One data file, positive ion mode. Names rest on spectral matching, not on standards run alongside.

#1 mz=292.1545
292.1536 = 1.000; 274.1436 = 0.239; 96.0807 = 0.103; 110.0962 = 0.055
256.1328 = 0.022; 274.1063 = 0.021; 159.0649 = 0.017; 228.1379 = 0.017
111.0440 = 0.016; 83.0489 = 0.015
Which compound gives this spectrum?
Ion C16H22NO4+, likely [M+H]+ of C16H21NO4; structure open. tR 248 s.
Assigned peaks: 292.1536: C16H22NO4+ precursor; 274.1436: C16H20NO3+ (loss of H2O); 256.1328: C16H18NO2+ (loss of 2 H2O); 228.1379: C15H18NO+ (loss of CH2O2 + H2O); 159.0649: C7H11O4+; 111.0440: C6H7O2+; 110.0962: C7H12N+; 96.0807: C6H10N+; 83.0489: C5H7O+
Chance of each structure for C16H21NO4 [M+H]+: O=C1CC2CC3C(=O)C4(O)N5CCCC13C4(C2)C(O)CC5 (0.18); O=C1C=C2C(O)(CCCN3CCC4=CCC(O)CC423)CO1 (0.12); not listed (0.70)

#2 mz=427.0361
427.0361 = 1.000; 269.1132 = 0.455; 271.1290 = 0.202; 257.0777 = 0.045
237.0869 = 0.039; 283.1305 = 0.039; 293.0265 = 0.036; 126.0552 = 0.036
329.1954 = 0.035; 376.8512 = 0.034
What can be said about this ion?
No confident match or formula. tR 251 s.

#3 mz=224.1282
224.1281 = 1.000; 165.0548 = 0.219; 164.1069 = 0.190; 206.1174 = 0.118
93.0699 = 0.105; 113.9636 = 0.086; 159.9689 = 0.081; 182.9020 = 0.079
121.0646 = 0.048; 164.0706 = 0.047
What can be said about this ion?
Composition C12H18NO3+; not identified further. tR 242 s.
Assigned peaks: 224.1281: C12H18NO3+ precursor; 206.1174: C12H16NO2+ (loss of H2O); 165.0548: C9H9O3+ (loss of C3H9N); 164.1069: C10H14NO+ (loss of C2H4O2); 164.0706: C9H10NO2+ (loss of C3H8O); 121.0646: C8H9O+; 93.0699: C7H9+

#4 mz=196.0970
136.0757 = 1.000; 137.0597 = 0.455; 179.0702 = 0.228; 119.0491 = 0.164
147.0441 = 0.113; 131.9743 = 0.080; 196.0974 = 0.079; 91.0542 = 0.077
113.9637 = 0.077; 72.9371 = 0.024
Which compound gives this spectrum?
Tyrosine methyl ester, C10H13NO3, [M+H]+, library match (level 2). SMILES COC(=O)C(N)Cc1ccc(O)cc1 Regioisomers cannot be ruled out by MS2. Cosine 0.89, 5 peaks. tR 249 s.
Assigned peaks: 196.0974: C10H14NO3+ precursor; 179.0702: C10H11O3+ (loss of NH3); 147.0441: C9H7O2+ (loss of CH7NO); 137.0597: C8H9O2+ (loss of C2H5NO); 136.0757: C8H10NO+ tyrosine immonium; 119.0491: C8H7O+ (loss of C2H7NO2); 91.0542: C7H7+ benzyl/tropylium

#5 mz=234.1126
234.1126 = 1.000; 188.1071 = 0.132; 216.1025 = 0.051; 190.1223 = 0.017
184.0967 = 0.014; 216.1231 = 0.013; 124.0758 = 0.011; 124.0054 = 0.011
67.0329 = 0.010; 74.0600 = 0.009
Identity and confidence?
Composition C13H16NO3+; not identified further. tR 246 s.
Assigned peaks: 234.1126: C13H16NO3+ precursor; 216.1025: C13H14NO2+ (loss of H2O); 190.1223: C12H16NO+ (loss of CO2); 188.1071: C12H14NO+ (loss of CH2O2); 184.0967: C9H14NO3+ (loss of C4H2); 124.0758: C7H10NO+; 74.0600: C3H8NO+

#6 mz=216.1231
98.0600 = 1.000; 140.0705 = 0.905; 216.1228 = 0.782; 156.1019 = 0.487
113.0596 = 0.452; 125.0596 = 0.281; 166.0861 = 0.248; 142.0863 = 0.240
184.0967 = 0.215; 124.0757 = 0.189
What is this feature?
Composition C10H18NO4+; not identified further. tR 254 s.
Assigned peaks: 216.1228: C10H18NO4+ precursor; 184.0967: C9H14NO3+ (loss of CH4O); 166.0861: C9H12NO2+ (loss of CH6O2); 156.1019: C8H14NO2+ (loss of C2H4O2); 142.0863: C7H12NO2+ (loss of C3H6O2); 140.0705: C7H10NO2+ (loss of C3H8O2); 125.0596: C7H9O2+ (loss of C3H9NO2); 124.0757: C7H10NO+ (loss of C3H8O3); 113.0596: C6H9O2+; 98.0600: C5H8NO+

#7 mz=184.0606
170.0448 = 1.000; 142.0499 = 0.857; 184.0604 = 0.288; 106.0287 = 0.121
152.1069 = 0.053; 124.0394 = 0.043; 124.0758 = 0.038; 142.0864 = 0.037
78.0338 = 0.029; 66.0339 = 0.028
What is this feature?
Ion C8H10NO4+, likely [M+H]+ of C8H9NO4; structure open. Class: Pyridines and derivatives. tR 247 s.
Assigned peaks: 184.0604: C8H10NO4+ precursor; 170.0448: C7H8NO4+ (loss of CH2); 142.0499: C6H8NO3+ (loss of C2H2O); 124.0394: C6H6NO2+ (loss of C2H4O2); 106.0287: C6H4NO+ (loss of C2H6O3)
Chance of each structure for C8H9NO4 [M+H]+: methyl 5-(dihydroxymethyl)pyridine-2-carboxylate, COC(=O)c1ccc(C(O)O)cn1 (0.16); not listed (0.84)

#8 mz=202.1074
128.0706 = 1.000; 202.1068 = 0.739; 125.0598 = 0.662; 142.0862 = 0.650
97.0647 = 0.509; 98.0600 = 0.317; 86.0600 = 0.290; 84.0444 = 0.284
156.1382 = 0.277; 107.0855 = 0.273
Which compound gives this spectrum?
Composition C9H16NO4+; not identified further. tR 254 s.
Assigned peaks: 202.1068: C9H16NO4+ precursor; 142.0862: C7H12NO2+ (loss of C2H4O2); 128.0706: C6H10NO2+ (loss of C3H6O2); 125.0598: C7H9O2+ (loss of C2H7NO2); 107.0855: C8H11+ (loss of CH5NO4); 98.0600: C5H8NO+; 97.0647: C6H9O+; 86.0600: C4H8NO+; 84.0444: C4H6NO+

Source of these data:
Listed for the study as a whole: Synechococcus, environmental samples
Instrument: Q Exactive
Study design: Interlaboratory comparison of LC-MS/MS profiling of marine dissolved organic matter and algal extracts. Samples from one lab were run in positive mode with replicate injections.
Preparation in this study: Positive mode LC-MS/MS on a Q Exactive; marine dissolved organic matter and algal extracts.
Method: positive mode MS/MS, Q Exactive
Study: DOM Interlab-LCMS 2021 - lab22
Tags: interlab study, DOM
